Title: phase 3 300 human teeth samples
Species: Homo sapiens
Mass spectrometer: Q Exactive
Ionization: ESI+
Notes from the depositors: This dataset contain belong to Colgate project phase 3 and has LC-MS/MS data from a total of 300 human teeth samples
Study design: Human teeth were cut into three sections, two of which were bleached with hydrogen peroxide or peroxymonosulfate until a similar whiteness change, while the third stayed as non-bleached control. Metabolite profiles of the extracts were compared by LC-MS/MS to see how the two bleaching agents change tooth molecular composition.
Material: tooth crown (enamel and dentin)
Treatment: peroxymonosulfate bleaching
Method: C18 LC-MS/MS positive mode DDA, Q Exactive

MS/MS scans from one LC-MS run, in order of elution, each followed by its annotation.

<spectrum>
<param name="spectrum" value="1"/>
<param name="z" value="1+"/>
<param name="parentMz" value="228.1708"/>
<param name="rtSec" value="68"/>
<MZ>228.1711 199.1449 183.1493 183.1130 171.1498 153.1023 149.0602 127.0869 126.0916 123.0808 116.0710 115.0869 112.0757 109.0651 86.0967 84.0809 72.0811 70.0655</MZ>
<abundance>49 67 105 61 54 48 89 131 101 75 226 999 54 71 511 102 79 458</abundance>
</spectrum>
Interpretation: Ion formula C11H22N3O2+; adduct and structure open. Estimated probability 0.97.
Peak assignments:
  70.0655 C4H8N+ (loss of C7H14N2O2)
  72.0811 C4H10N+ (loss of C7H12N2O2)
  84.0809 C5H10N+ (loss of C6H12N2O2)
  86.0967 C5H12N+ (loss of C6H10N2O2)
  109.0651 C7H9O+ (loss of C4H13N3O)
  112.0757 C6H10NO+ (loss of C5H12N2O)
  115.0869 C5H11N2O+ (loss of C6H11NO)
  116.0710 C5H10NO2+ (loss of C6H12N2)
  126.0916 C7H12NO+ (loss of C4H10N2O)
  127.0869 C6H11N2O+ (loss of C5H11NO)
  153.1023 C8H13N2O+ (loss of C3H9NO)
  171.1498 C9H19N2O+ (loss of C2H3NO)
  183.1130 C9H15N2O2+ (loss of C2H7N)
  183.1493 C10H19N2O+ (loss of CH3NO)
  199.1449 C10H19N2O2+ (loss of CH3N)
  228.1711 C11H22N3O2+ (precursor)

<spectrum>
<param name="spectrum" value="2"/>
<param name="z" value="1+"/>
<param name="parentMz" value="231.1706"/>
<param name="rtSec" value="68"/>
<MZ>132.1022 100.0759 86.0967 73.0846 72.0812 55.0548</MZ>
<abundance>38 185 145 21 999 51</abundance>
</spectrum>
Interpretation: C11H23N2O3+; most likely C11H22N2O3 as [M+H]+. No structure assigned. Class: Carboxylic acids and derivatives. Estimated probability 0.97.
Candidates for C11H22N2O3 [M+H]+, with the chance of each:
  Valylleucine, CC(C)CC(NC(=O)C(N)C(C)C)C(=O)O (0.15)
  ValylIsoleucine, CCC(C)C(NC(=O)C(N)C(C)C)C(=O)O (0.09)
  other (0.76)
Peak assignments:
  55.0548 C4H7+ (loss of C7H16N2O3)
  72.0812 C4H10N+ (loss of C7H13NO3)
  86.0967 C5H12N+ (loss of C6H11NO3)
  100.0759 C5H10NO+ (loss of C6H13NO2)

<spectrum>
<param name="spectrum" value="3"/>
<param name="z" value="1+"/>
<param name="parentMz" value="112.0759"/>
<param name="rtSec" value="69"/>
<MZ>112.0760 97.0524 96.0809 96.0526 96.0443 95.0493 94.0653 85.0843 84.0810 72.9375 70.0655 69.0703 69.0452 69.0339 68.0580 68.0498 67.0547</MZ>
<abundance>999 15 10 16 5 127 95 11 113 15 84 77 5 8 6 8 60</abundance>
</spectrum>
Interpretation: Ion formula C6H10NO+; adduct and structure open. Estimated probability 1.00.
Peak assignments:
  67.0547 C5H7+ (loss of CH3NO)
  68.0498 C4H6N+ (loss of C2H4O)
  69.0339 C4H5O+ (loss of C2H5N)
  69.0703 C5H9+ (loss of HNCO)
  70.0655 C4H8N+ (loss of C2H2O)
  84.0810 C5H10N+ (loss of CO)
  94.0653 C6H8N+ (loss of H2O)
  95.0493 C6H7O+ (loss of NH3)
  96.0443 C5H6NO+ (loss of CH4)
  112.0760 C6H10NO+ (precursor)

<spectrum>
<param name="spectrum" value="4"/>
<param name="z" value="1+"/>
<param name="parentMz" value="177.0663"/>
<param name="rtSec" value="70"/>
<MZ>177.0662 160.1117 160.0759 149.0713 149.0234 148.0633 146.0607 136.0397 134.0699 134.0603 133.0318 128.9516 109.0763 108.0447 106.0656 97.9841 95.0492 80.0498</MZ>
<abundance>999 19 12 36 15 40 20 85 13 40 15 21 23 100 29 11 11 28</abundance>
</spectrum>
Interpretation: Ion formula C9H9N2O2+; adduct and structure open. Estimated probability 0.99.
Peak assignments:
  80.0498 C5H6N+ (loss of C4H3NO2)
  95.0492 C6H7O+ (loss of C3H2N2O)
  106.0656 C7H8N+ (loss of C2HNO2)
  108.0447 C6H6NO+ (loss of C3H3NO)
  134.0603 C8H8NO+ (loss of HNCO)
  136.0397 C7H6NO2+ (loss of C2H3N)
  148.0633 C8H8N2O+•
  149.0713 C8H9N2O+ (loss of CO)
  177.0662 C9H9N2O2+ (precursor)

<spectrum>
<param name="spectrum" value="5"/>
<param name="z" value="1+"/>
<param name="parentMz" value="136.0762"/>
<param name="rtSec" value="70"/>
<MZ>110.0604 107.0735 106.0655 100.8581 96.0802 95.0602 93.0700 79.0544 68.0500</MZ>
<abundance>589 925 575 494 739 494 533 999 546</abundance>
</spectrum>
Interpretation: Ion formula C8H10NO+; adduct and structure open. Estimated probability 0.95.
Peak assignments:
  68.0500 C4H6N+ (loss of C4H4O)
  79.0544 C6H7+ (loss of C2H3NO)
  93.0700 C7H9+ (loss of HNCO)
  106.0655 C7H8N+ (loss of CH2O)
  107.0735 C7H9N+•
  110.0604 C6H8NO+ (loss of C2H2)

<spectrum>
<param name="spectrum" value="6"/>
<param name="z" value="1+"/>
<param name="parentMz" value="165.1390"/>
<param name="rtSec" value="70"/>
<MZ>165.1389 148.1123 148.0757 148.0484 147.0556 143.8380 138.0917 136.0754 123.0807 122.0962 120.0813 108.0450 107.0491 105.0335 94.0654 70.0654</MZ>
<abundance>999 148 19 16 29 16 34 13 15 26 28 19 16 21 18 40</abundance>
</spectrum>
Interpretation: Ion formula C10H17N2+; adduct and structure open. Estimated probability 0.97.
Peak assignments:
  70.0654 C4H8N+ (loss of C6H9N)
  94.0654 C6H8N+ (loss of C4H9N)
  120.0813 C8H10N+ (loss of C2H7N)
  122.0962 C8H12N+ (loss of C2H5N)
  148.1123 C10H14N+ (loss of NH3)
  165.1389 C10H17N2+ (precursor)

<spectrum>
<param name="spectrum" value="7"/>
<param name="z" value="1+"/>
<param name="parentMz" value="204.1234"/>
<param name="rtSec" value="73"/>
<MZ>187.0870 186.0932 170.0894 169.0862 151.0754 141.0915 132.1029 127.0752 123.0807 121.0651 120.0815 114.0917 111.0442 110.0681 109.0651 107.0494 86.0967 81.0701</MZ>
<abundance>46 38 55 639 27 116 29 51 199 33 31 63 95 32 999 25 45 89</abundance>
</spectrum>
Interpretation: C9H18NO4+; most likely C9H14O4 as [M+NH4]+. No structure assigned. Class: Lactones. Estimated probability 0.97.
Candidates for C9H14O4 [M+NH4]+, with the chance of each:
  3-(2,2-dimethyl-5-oxooxolan-3-yl)propanoic acid, CC1(C)OC(=O)CC1CCC(=O)O (0.06)
  3-hydroxy-5,5-dimethyl-3-(2-oxopropyl)oxolan-2-one, CC(=O)CC1(O)CC(C)(C)OC1=O (0.04)
  other (0.90)
Peak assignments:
  81.0701 C6H9+ (loss of C3H9NO4)
  109.0651 C7H9O+ (loss of C2H9NO3)
  111.0442 C6H7O2+ (loss of C3H11NO2)
  127.0752 C7H11O2+ (loss of C2H7NO2)
  141.0915 C8H13O2+ (loss of CH5NO2)
  169.0862 C9H13O3+ (loss of H2O + NH3)

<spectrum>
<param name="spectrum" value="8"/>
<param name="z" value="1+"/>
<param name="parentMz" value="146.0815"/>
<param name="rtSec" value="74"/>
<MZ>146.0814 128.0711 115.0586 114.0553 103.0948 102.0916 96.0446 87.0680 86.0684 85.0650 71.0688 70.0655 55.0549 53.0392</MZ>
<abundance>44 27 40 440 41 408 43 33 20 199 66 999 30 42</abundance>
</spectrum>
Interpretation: Ion formula C6H12NO3+; adduct and structure open. Estimated probability 1.00.
Peak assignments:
  53.0392 C4H5+ (loss of C2H7NO3)
  70.0655 C4H8N+ (loss of C2H4O3)
  85.0650 C5H9O+ (loss of CH3NO2)
  96.0446 C5H6NO+ (loss of CH6O2)
  102.0916 C5H12NO+ (loss of CO2)
  114.0553 C5H8NO2+ (loss of CH4O)
  146.0814 C6H12NO3+ (precursor)
